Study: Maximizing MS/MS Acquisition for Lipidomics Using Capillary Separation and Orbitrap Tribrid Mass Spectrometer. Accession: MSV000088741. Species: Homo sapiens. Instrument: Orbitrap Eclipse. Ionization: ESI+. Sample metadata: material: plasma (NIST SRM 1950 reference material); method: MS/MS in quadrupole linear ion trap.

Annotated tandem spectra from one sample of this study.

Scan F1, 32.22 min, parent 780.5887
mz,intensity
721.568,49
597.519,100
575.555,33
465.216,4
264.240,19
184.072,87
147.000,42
Precursor ion composition C45H83NO7P+; no structure assigned.
Fragment ions: 575.555 C42H71+; 184.072 C5H15NO4P+

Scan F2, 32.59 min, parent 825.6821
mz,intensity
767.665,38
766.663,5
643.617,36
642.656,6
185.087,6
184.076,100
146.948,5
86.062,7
Composition C46H95N2NaO6P+; not identified further. This ion alone may not settle the call.
Fragment ions: 767.665 C45H93NaO5P+ (loss of CH2N2O); 184.076 C12H10NO+; 146.948 C3O5P+

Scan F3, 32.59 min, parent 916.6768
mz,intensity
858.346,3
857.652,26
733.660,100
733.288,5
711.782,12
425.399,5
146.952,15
Lipid PC 44:4 (C52H96NO8P, [M+Na]+); chains and positions are not fixed. This ion alone may not settle the call.
Fragment ions: 425.399 C27H53O3+

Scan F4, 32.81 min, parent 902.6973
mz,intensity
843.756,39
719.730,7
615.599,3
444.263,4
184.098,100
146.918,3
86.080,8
Lipid PC O-44:4 (C52H98NO7P, [M+Na]+); chains and positions are not fixed. This ion alone may not settle the call.

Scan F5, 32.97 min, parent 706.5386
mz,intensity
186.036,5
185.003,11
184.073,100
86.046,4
[M+H]+ of PC 30:0, C38H76NO8P (rule-based lipid annotation).
Fragment ions: 184.073 C5H15NO4P+
